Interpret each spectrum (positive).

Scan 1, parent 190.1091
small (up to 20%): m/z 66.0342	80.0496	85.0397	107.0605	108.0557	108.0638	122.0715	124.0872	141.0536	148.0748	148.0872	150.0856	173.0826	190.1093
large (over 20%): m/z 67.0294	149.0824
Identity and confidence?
The ion is C9H12N5+. Estimated probability 0.99. Observed at 7.6 min.
Annotated peaks: m/z 190.1093 C9H12N5+ (precursor); m/z 149.0824 C7H9N4+ (C2H3N lost); m/z 148.0872 C8H10N3+ (CH2N2 lost); m/z 124.0872 C6H10N3+ (C3H2N2 lost); m/z 108.0557 C5H6N3+ (C4H6N2 lost); m/z 107.0605 C6H7N2+ (C3H5N3 lost); m/z 80.0496 C5H6N+; m/z 67.0294 C3H3N2+

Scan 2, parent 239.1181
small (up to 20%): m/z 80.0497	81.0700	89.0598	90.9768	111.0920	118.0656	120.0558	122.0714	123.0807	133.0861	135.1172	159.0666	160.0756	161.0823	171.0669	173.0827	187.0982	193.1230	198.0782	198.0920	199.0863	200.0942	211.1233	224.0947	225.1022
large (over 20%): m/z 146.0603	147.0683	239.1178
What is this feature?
The ion is C15H15N2O+. Estimated probability 0.93. Observed at 7.6 min.
Annotated peaks: m/z 239.1178 C15H15N2O+ (precursor); m/z 225.1022 C14H13N2O+ (CH2 lost); m/z 224.0947 C14H12N2O+•; m/z 211.1233 C14H15N2+ (CO lost); m/z 200.0942 C12H12N2O+•; m/z 199.0863 C12H11N2O+ (C3H4 lost); m/z 198.0920 C13H12NO+ (C2H3N lost); m/z 198.0782 C12H10N2O+•; m/z 160.0756 C10H10NO+ (C5H5N lost); m/z 147.0683 C9H9NO+•; m/z 146.0603 C9H8NO+ (C6H7N lost); m/z 118.0656 C8H8N+; m/z 81.0700 C6H9+; m/z 80.0497 C5H6N+

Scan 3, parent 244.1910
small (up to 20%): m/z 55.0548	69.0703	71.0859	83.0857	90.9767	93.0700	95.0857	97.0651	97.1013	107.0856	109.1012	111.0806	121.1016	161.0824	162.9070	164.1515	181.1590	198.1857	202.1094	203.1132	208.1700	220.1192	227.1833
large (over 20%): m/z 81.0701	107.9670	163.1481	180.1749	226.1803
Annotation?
C13H26NO3+; most likely C13H25NO3 as [M+H]+. No structure assigned. Estimated probability 0.91. Observed at 7.4 min.
Annotated peaks: m/z 226.1803 C13H24NO2+ (H2O lost); m/z 208.1700 C13H22NO+ (2 H2O lost); m/z 198.1857 C12H24NO+ (CH2O2 lost); m/z 181.1590 C12H21O+ (CH5NO2 lost); m/z 180.1749 C12H22N+ (CH2O2 + H2O lost); m/z 163.1481 C12H19+ (CH7NO3 lost); m/z 111.0806 C7H11O+; m/z 109.1012 C8H13+; m/z 107.0856 C8H11+; m/z 97.1013 C7H13+; m/z 97.0651 C6H9O+; m/z 95.0857 C7H11+; m/z 93.0700 C7H9+; m/z 83.0857 C6H11+; m/z 81.0701 C6H9+; m/z 71.0859 C5H11+; m/z 69.0703 C5H9+; m/z 55.0548 C4H7+
Chance of each structure for C13H25NO3 [M+H]+: 13-amino-13-oxotridecanoic acid, NC(=O)CCCCCCCCCCCC(=O)O (in silico), p=0.13; N-Undecanoylglycine, CCCCCCCCCCC(=O)NCC(=O)O, p=0.05; something else, p=0.82

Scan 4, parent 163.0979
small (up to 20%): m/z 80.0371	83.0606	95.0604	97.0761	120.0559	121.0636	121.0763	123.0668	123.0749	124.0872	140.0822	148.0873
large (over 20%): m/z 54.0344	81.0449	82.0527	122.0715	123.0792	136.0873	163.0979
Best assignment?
The ion is C8H11N4+. Estimated probability 1.00. Observed at 7.4 min.
Annotated peaks: m/z 163.0979 C8H11N4+ (precursor); m/z 136.0873 C7H10N3+ (HCN lost); m/z 124.0872 C6H10N3+ (C2HN lost); m/z 122.0715 C6H8N3+ (C2H3N lost); m/z 121.0763 C7H9N2+ (CH2N2 lost); m/z 121.0636 C6H7N3+•; m/z 97.0761 C5H9N2+ (C3H2N2 lost); m/z 95.0604 C5H7N2+ (C3H4N2 lost); m/z 83.0606 C4H7N2+ (C4H4N2 lost); m/z 81.0449 C4H5N2+ (C4H6N2 lost); m/z 54.0344 C3H4N+

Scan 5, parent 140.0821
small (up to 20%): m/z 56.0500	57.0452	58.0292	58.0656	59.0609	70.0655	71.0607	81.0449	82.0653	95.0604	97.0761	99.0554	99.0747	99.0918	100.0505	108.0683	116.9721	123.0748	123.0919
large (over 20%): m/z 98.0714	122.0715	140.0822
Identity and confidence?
C6H10N3O+; most likely C6H9N3O as [M+H]+. No structure assigned. Estimated probability 0.95. Observed at 7.7 min.
Annotated peaks: m/z 140.0822 C6H10N3O+ (precursor); m/z 122.0715 C6H8N3+ (H2O lost); m/z 100.0505 C3H6N3O+ (C3H4 lost); m/z 99.0554 C4H7N2O+ (C2H3N lost); m/z 98.0714 C4H8N3+ (C2H2O lost); m/z 97.0761 C5H9N2+ (HNCO lost); m/z 95.0604 C5H7N2+ (CH3NO lost); m/z 81.0449 C4H5N2+ (C2H5NO lost); m/z 71.0607 C3H7N2+ (C3H3NO lost); m/z 58.0292 C2H4NO+ (C4H6N2 lost); m/z 57.0452 C2H5N2+ (C4H5NO lost); m/z 56.0500 C3H6N+ (C3H4N2O lost)

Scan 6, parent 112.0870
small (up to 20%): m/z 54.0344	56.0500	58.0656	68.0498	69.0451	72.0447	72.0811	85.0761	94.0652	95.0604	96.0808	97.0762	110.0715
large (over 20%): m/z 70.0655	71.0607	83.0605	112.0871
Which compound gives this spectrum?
The ion is C5H10N3+. Estimated probability 1.00. Observed at 7.5 min.
Annotated peaks: m/z 112.0871 C5H10N3+ (precursor); m/z 95.0604 C5H7N2+ (NH3 lost); m/z 85.0761 C4H9N2+ (HCN lost); m/z 83.0605 C4H7N2+ (CH3N lost); m/z 72.0811 C4H10N+ (CN2 lost); m/z 71.0607 C3H7N2+ (C2H3N lost); m/z 70.0655 C4H8N+ (CH2N2 lost); m/z 69.0451 C3H5N2+ (C2H5N lost); m/z 68.0498 C4H6N+ (CH4N2 lost); m/z 58.0656 C3H8N+ (C2H2N2 lost); m/z 56.0500 C3H6N+ (C2H4N2 lost); m/z 54.0344 C3H4N+ (C2H6N2 lost)

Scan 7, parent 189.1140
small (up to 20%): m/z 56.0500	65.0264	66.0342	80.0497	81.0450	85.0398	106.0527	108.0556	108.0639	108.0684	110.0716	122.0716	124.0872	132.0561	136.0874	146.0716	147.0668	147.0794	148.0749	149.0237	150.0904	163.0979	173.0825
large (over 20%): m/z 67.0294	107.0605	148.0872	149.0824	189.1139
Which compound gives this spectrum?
The ion is C10H13N4+. Estimated probability 0.97. Observed at 7.5 min.
Annotated peaks: m/z 189.1139 C10H13N4+ (precursor); m/z 173.0825 C9H9N4+ (CH4 lost); m/z 163.0979 C8H11N4+ (C2H2 lost); m/z 149.0824 C7H9N4+ (C3H4 lost); m/z 148.0872 C8H10N3+ (C2H3N lost); m/z 148.0749 C7H8N4+•; m/z 147.0668 C7H7N4+ (C3H6 lost); m/z 146.0716 C8H8N3+ (C2H5N lost); m/z 124.0872 C6H10N3+ (C4H3N lost); m/z 122.0716 C6H8N3+ (C4H5N lost); m/z 108.0556 C5H6N3+ (C5H7N lost); m/z 107.0605 C6H7N2+ (C4H6N2 lost); m/z 106.0527 C6H6N2+•; m/z 81.0450 C4H5N2+; m/z 80.0497 C5H6N+; m/z 67.0294 C3H3N2+; m/z 66.0342 C4H4N+

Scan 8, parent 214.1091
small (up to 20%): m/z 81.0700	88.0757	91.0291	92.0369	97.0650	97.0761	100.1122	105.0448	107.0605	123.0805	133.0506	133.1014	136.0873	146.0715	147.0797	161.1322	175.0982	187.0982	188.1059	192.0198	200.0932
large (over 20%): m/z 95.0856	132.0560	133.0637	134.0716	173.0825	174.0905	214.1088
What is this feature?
The ion is C11H12N5+. Estimated probability 0.96. Observed at 7.5 min.
Annotated peaks: m/z 214.1088 C11H12N5+ (precursor); m/z 200.0932 C10H10N5+ (CH2 lost); m/z 188.1059 C10H12N4+•; m/z 187.0982 C10H11N4+ (HCN lost); m/z 175.0982 C9H11N4+ (C2HN lost); m/z 174.0905 C9H10N4+•; m/z 173.0825 C9H9N4+ (C2H3N lost); m/z 146.0715 C8H8N3+ (C3H4N2 lost); m/z 136.0873 C7H10N3+ (C4H2N2 lost); m/z 134.0716 C7H8N3+ (C4H4N2 lost); m/z 133.0637 C7H7N3+•; m/z 133.0506 C6H5N4+ (C5H7N lost); m/z 132.0560 C7H6N3+ (C4H6N2 lost); m/z 107.0605 C6H7N2+; m/z 105.0448 C6H5N2+; m/z 97.0761 C5H9N2+; m/z 91.0291 C5H3N2+; m/z 81.0700 C6H9+

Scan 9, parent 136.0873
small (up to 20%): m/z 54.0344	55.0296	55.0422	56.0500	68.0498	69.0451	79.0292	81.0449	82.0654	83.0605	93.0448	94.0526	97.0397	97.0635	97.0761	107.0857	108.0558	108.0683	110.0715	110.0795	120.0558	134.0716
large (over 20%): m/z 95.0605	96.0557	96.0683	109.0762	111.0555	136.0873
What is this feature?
The ion is C7H10N3+. Estimated probability 0.94. Observed at 7.4 min.
Annotated peaks: m/z 136.0873 C7H10N3+ (precursor); m/z 120.0558 C6H6N3+ (CH4 lost); m/z 110.0715 C5H8N3+ (C2H2 lost); m/z 109.0762 C6H9N2+ (HCN lost); m/z 108.0683 C6H8N2+•; m/z 108.0558 C5H6N3+ (C2H4 lost); m/z 97.0761 C5H9N2+ (C2HN lost); m/z 96.0557 C4H6N3+ (C3H4 lost); m/z 95.0605 C5H7N2+ (C2H3N lost); m/z 94.0526 C5H6N2+•; m/z 93.0448 C5H5N2+ (C2H5N lost); m/z 83.0605 C4H7N2+ (C3H3N lost); m/z 82.0654 C5H8N+ (C2H2N2 lost); m/z 81.0449 C4H5N2+ (C3H5N lost); m/z 79.0292 C4H3N2+ (C3H7N lost); m/z 69.0451 C3H5N2+ (C4H5N lost); m/z 68.0498 C4H6N+ (C3H4N2 lost); m/z 56.0500 C3H6N+ (C4H4N2 lost); m/z 55.0296 C2H3N2+ (C5H7N lost); m/z 54.0344 C3H4N+ (C4H6N2 lost)

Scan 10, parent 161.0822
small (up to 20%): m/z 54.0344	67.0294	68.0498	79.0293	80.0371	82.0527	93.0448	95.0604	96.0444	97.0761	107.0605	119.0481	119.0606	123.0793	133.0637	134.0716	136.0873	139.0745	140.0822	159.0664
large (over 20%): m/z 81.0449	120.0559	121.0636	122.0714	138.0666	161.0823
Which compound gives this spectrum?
The ion is C8H9N4+. Estimated probability 1.00. Observed at 7.5 min.
Annotated peaks: m/z 161.0823 C8H9N4+ (precursor); m/z 134.0716 C7H8N3+ (HCN lost); m/z 122.0714 C6H8N3+ (C2HN lost); m/z 121.0636 C6H7N3+•; m/z 120.0559 C6H6N3+ (C2H3N lost); m/z 119.0606 C7H7N2+ (CH2N2 lost); m/z 107.0605 C6H7N2+ (C2H2N2 lost); m/z 95.0604 C5H7N2+ (C3H2N2 lost); m/z 93.0448 C5H5N2+ (C3H4N2 lost); m/z 81.0449 C4H5N2+ (C4H4N2 lost); m/z 80.0371 C4H4N2+•; m/z 79.0293 C4H3N2+ (C4H6N2 lost); m/z 68.0498 C4H6N+ (C4H3N3 lost); m/z 67.0294 C3H3N2+ (C5H6N2 lost); m/z 54.0344 C3H4N+

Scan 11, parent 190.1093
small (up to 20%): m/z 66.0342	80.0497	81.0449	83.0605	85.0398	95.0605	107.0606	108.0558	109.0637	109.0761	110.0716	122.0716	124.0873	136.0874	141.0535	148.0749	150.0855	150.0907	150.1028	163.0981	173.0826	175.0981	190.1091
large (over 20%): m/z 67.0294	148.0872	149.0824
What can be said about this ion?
The ion is C9H12N5+. Estimated probability 0.99. Observed at 7.4 min.
Annotated peaks: m/z 190.1091 C9H12N5+ (precursor); m/z 173.0826 C9H9N4+ (NH3 lost); m/z 150.1028 C8H12N3+ (CN2 lost); m/z 149.0824 C7H9N4+ (C2H3N lost); m/z 148.0872 C8H10N3+ (CH2N2 lost); m/z 124.0873 C6H10N3+ (C3H2N2 lost); m/z 122.0716 C6H8N3+ (C3H4N2 lost); m/z 110.0716 C5H8N3+ (C4H4N2 lost); m/z 109.0761 C6H9N2+ (C3H3N3 lost); m/z 108.0558 C5H6N3+ (C4H6N2 lost); m/z 107.0606 C6H7N2+ (C3H5N3 lost); m/z 80.0497 C5H6N+; m/z 67.0294 C3H3N2+; m/z 66.0342 C4H4N+

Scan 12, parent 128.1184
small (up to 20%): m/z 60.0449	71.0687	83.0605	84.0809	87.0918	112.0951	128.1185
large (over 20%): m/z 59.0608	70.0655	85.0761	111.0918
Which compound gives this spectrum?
The ion is C6H14N3+. Estimated probability 1.00. Observed at 7.5 min.
Annotated peaks: m/z 128.1185 C6H14N3+ (precursor); m/z 111.0918 C6H11N2+ (NH3 lost); m/z 85.0761 C4H9N2+ (C2H5N lost); m/z 83.0605 C4H7N2+ (C2H7N lost); m/z 70.0655 C4H8N+ (C2H6N2 lost); m/z 59.0608 C2H7N2+ (C4H7N lost)
Chance of each structure for C6H13N3 [M+H]+: 2-(2-methyl-4,5-dihydroimidazol-1-yl)ethanamine, CC1=NCCN1CCN, p=0.10; something else, p=0.90

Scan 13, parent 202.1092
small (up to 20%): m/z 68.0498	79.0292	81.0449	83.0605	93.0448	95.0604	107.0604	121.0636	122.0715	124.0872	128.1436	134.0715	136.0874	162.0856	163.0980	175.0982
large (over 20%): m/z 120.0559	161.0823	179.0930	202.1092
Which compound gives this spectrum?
The ion is C10H12N5+. Estimated probability 0.99. Observed at 7.4 min.
Annotated peaks: m/z 202.1092 C10H12N5+ (precursor); m/z 175.0982 C9H11N4+ (HCN lost); m/z 163.0980 C8H11N4+ (C2HN lost); m/z 161.0823 C8H9N4+ (C2H3N lost); m/z 136.0874 C7H10N3+ (C3H2N2 lost); m/z 134.0715 C7H8N3+ (C3H4N2 lost); m/z 122.0715 C6H8N3+ (C4H4N2 lost); m/z 120.0559 C6H6N3+ (C4H6N2 lost); m/z 93.0448 C5H5N2+; m/z 81.0449 C4H5N2+; m/z 79.0292 C4H3N2+; m/z 68.0498 C4H6N+

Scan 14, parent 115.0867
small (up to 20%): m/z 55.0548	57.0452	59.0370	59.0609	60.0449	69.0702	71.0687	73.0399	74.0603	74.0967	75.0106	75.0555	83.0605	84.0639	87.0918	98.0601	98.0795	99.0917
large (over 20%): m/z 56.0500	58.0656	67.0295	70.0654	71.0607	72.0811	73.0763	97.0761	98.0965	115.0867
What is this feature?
C5H11N2O+; most likely C5H10N2O as [M+H]+. No structure assigned. Estimated probability 0.91. Observed at 7.6 min.
Annotated peaks: m/z 115.0867 C5H11N2O+ (precursor); m/z 98.0601 C5H8NO+ (NH3 lost); m/z 97.0761 C5H9N2+ (H2O lost); m/z 87.0918 C4H11N2+ (CO lost); m/z 83.0605 C4H7N2+ (CH4O lost); m/z 75.0555 C2H7N2O+ (C3H4 lost); m/z 74.0603 C3H8NO+ (C2H3N lost); m/z 73.0763 C3H9N2+ (C2H2O lost); m/z 73.0399 C2H5N2O+ (C3H6 lost); m/z 72.0811 C4H10N+ (HNCO lost); m/z 71.0607 C3H7N2+ (C2H4O lost); m/z 70.0654 C4H8N+ (CH3NO lost); m/z 67.0295 C3H3N2+ (C2H8O lost); m/z 60.0449 C2H6NO+ (C3H5N lost); m/z 59.0609 C2H7N2+ (C3H4O lost); m/z 58.0656 C3H8N+ (C2H3NO lost); m/z 57.0452 C2H5N2+ (C3H6O lost); m/z 56.0500 C3H6N+ (C2H5NO lost); m/z 55.0548 C4H7+ (CH4N2O lost)

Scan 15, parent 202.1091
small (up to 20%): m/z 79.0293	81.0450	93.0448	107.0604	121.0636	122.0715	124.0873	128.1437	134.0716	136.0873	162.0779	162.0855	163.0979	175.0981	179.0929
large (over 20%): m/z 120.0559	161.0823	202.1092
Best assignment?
The ion is C10H12N5+. Estimated probability 0.99. Observed at 7.6 min.
Annotated peaks: m/z 202.1092 C10H12N5+ (precursor); m/z 175.0981 C9H11N4+ (HCN lost); m/z 163.0979 C8H11N4+ (C2HN lost); m/z 161.0823 C8H9N4+ (C2H3N lost); m/z 136.0873 C7H10N3+ (C3H2N2 lost); m/z 134.0716 C7H8N3+ (C3H4N2 lost); m/z 122.0715 C6H8N3+ (C4H4N2 lost); m/z 120.0559 C6H6N3+ (C4H6N2 lost); m/z 93.0448 C5H5N2+; m/z 79.0293 C4H3N2+

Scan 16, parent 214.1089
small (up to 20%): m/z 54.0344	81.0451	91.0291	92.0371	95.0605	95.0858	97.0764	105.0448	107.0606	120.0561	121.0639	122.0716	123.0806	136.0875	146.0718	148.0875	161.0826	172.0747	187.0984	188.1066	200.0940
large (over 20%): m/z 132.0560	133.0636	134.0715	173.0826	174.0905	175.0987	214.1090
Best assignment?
The ion is C11H12N5+. Estimated probability 0.96. Observed at 7.7 min.
Annotated peaks: m/z 214.1090 C11H12N5+ (precursor); m/z 200.0940 C10H10N5+ (CH2 lost); m/z 188.1066 C10H12N4+•; m/z 187.0984 C10H11N4+ (HCN lost); m/z 175.0987 C9H11N4+ (C2HN lost); m/z 174.0905 C9H10N4+•; m/z 173.0826 C9H9N4+ (C2H3N lost); m/z 161.0826 C8H9N4+ (C3H3N lost); m/z 148.0875 C8H10N3+ (C3H2N2 lost); m/z 146.0718 C8H8N3+ (C3H4N2 lost); m/z 136.0875 C7H10N3+ (C4H2N2 lost); m/z 134.0715 C7H8N3+ (C4H4N2 lost); m/z 133.0636 C7H7N3+•; m/z 132.0560 C7H6N3+ (C4H6N2 lost); m/z 122.0716 C6H8N3+ (C5H4N2 lost); m/z 120.0561 C6H6N3+ (C5H6N2 lost); m/z 107.0606 C6H7N2+; m/z 105.0448 C6H5N2+; m/z 97.0764 C5H9N2+; m/z 95.0605 C5H7N2+; m/z 91.0291 C5H3N2+; m/z 81.0451 C4H5N2+; m/z 54.0344 C3H4N+

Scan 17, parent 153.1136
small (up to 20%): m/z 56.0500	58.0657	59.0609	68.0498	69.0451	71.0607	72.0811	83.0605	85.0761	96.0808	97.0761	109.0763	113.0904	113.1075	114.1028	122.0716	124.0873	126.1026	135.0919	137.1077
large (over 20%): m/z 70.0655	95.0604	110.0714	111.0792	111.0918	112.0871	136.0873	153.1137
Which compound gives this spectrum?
The ion is C7H13N4+. Estimated probability 0.98. Observed at 7.5 min.
Annotated peaks: m/z 153.1137 C7H13N4+ (precursor); m/z 136.0873 C7H10N3+ (NH3 lost); m/z 124.0873 C6H10N3+ (CH3N lost); m/z 122.0716 C6H8N3+ (CH5N lost); m/z 114.1028 C5H12N3+ (C2HN lost); m/z 113.1075 C6H13N2+ (CN2 lost); m/z 112.0871 C5H10N3+ (C2H3N lost); m/z 111.0918 C6H11N2+ (CH2N2 lost); m/z 110.0714 C5H8N3+ (C2H5N lost); m/z 109.0763 C6H9N2+ (CH4N2 lost); m/z 97.0761 C5H9N2+ (C2H4N2 lost); m/z 95.0604 C5H7N2+ (C2H6N2 lost); m/z 85.0761 C4H9N2+ (C3H4N2 lost); m/z 83.0605 C4H7N2+ (C3H6N2 lost); m/z 72.0811 C4H10N+ (C3H3N3 lost); m/z 71.0607 C3H7N2+ (C4H6N2 lost); m/z 70.0655 C4H8N+ (C3H5N3 lost); m/z 69.0451 C3H5N2+ (C4H8N2 lost); m/z 68.0498 C4H6N+ (C3H7N3 lost); m/z 59.0609 C2H7N2+ (C5H6N2 lost); m/z 58.0657 C3H8N+ (C4H5N3 lost); m/z 56.0500 C3H6N+ (C4H7N3 lost)

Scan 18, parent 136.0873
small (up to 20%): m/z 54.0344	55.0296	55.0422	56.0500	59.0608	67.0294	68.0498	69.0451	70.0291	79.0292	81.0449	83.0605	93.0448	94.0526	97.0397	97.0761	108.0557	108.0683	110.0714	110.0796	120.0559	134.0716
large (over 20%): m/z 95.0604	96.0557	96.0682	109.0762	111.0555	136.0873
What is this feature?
The ion is C7H10N3+. Estimated probability 0.94. Observed at 7.6 min.
Annotated peaks: m/z 136.0873 C7H10N3+ (precursor); m/z 120.0559 C6H6N3+ (CH4 lost); m/z 110.0714 C5H8N3+ (C2H2 lost); m/z 109.0762 C6H9N2+ (HCN lost); m/z 108.0683 C6H8N2+•; m/z 108.0557 C5H6N3+ (C2H4 lost); m/z 97.0761 C5H9N2+ (C2HN lost); m/z 96.0557 C4H6N3+ (C3H4 lost); m/z 95.0604 C5H7N2+ (C2H3N lost); m/z 94.0526 C5H6N2+•; m/z 93.0448 C5H5N2+ (C2H5N lost); m/z 83.0605 C4H7N2+ (C3H3N lost); m/z 81.0449 C4H5N2+ (C3H5N lost); m/z 79.0292 C4H3N2+ (C3H7N lost); m/z 69.0451 C3H5N2+ (C4H5N lost); m/z 68.0498 C4H6N+ (C3H4N2 lost); m/z 67.0294 C3H3N2+ (C4H7N lost); m/z 59.0608 C2H7N2+ (C5H3N lost); m/z 56.0500 C3H6N+ (C4H4N2 lost); m/z 55.0296 C2H3N2+ (C5H7N lost); m/z 54.0344 C3H4N+ (C4H6N2 lost)

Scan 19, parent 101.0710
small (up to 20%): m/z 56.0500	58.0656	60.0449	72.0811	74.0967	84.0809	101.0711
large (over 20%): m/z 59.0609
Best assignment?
C4H9N2O+; most likely C4H8N2O as [M+H]+. No structure assigned. Estimated probability 0.80. Observed at 7.6 min.
Annotated peaks: m/z 101.0711 C4H9N2O+ (precursor); m/z 60.0449 C2H6NO+ (C2H3N lost); m/z 59.0609 C2H7N2+ (C2H2O lost); m/z 58.0656 C3H8N+ (HNCO lost); m/z 56.0500 C3H6N+ (CH3NO lost)

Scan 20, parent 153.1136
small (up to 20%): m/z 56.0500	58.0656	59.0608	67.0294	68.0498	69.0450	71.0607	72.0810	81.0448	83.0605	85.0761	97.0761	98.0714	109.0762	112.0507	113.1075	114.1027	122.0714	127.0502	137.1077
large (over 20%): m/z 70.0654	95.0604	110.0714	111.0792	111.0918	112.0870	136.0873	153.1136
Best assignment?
The ion is C7H13N4+. Estimated probability 0.98. Observed at 7.7 min.
Annotated peaks: m/z 153.1136 C7H13N4+ (precursor); m/z 136.0873 C7H10N3+ (NH3 lost); m/z 122.0714 C6H8N3+ (CH5N lost); m/z 114.1027 C5H12N3+ (C2HN lost); m/z 113.1075 C6H13N2+ (CN2 lost); m/z 112.0870 C5H10N3+ (C2H3N lost); m/z 111.0918 C6H11N2+ (CH2N2 lost); m/z 110.0714 C5H8N3+ (C2H5N lost); m/z 109.0762 C6H9N2+ (CH4N2 lost); m/z 98.0714 C4H8N3+ (C3H5N lost); m/z 97.0761 C5H9N2+ (C2H4N2 lost); m/z 95.0604 C5H7N2+ (C2H6N2 lost); m/z 85.0761 C4H9N2+ (C3H4N2 lost); m/z 83.0605 C4H7N2+ (C3H6N2 lost); m/z 81.0448 C4H5N2+ (C3H8N2 lost); m/z 72.0810 C4H10N+ (C3H3N3 lost); m/z 71.0607 C3H7N2+ (C4H6N2 lost); m/z 70.0654 C4H8N+ (C3H5N3 lost); m/z 69.0450 C3H5N2+ (C4H8N2 lost); m/z 68.0498 C4H6N+ (C3H7N3 lost); m/z 67.0294 C3H3N2+ (C4H10N2 lost); m/z 59.0608 C2H7N2+ (C5H6N2 lost); m/z 58.0656 C3H8N+ (C4H5N3 lost); m/z 56.0500 C3H6N+ (C4H7N3 lost)

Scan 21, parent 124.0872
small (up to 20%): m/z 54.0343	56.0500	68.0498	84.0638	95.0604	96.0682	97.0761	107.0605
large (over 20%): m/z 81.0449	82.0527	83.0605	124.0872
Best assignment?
The ion is C6H10N3+. Estimated probability 1.00. Observed at 7.6 min.
Annotated peaks: m/z 124.0872 C6H10N3+ (precursor); m/z 107.0605 C6H7N2+ (NH3 lost); m/z 95.0604 C5H7N2+ (CH3N lost); m/z 83.0605 C4H7N2+ (C2H3N lost); m/z 81.0449 C4H5N2+ (C2H5N lost); m/z 68.0498 C4H6N+ (C2H4N2 lost); m/z 56.0500 C3H6N+ (C3H4N2 lost); m/z 54.0343 C3H4N+ (C3H6N2 lost)

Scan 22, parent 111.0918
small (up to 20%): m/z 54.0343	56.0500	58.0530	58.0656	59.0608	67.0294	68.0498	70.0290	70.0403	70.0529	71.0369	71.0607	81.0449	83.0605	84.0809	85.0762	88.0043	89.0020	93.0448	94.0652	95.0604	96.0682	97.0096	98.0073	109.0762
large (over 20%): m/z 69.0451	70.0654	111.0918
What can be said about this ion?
The ion is C6H11N2+. Estimated probability 1.00. Observed at 7.6 min.
Annotated peaks: m/z 111.0918 C6H11N2+ (precursor); m/z 95.0604 C5H7N2+ (CH4 lost); m/z 94.0652 C6H8N+ (NH3 lost); m/z 85.0762 C4H9N2+ (C2H2 lost); m/z 84.0809 C5H10N+ (HCN lost); m/z 83.0605 C4H7N2+ (C2H4 lost); m/z 81.0449 C4H5N2+ (C2H6 lost); m/z 71.0607 C3H7N2+ (C3H4 lost); m/z 70.0654 C4H8N+ (C2H3N lost); m/z 69.0451 C3H5N2+ (C3H6 lost); m/z 68.0498 C4H6N+ (C2H5N lost); m/z 59.0608 C2H7N2+ (C4H4 lost); m/z 58.0656 C3H8N+ (C3H3N lost); m/z 56.0500 C3H6N+ (C3H5N lost); m/z 54.0343 C3H4N+ (C3H7N lost)

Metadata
Source: Mus musculus
Mass spectrometer: Q Exactive
Material: feces
Treatment: mono-colonized with Parabacteroides goldsteinii
Study: Mono-Colonized GF Reporter Mice
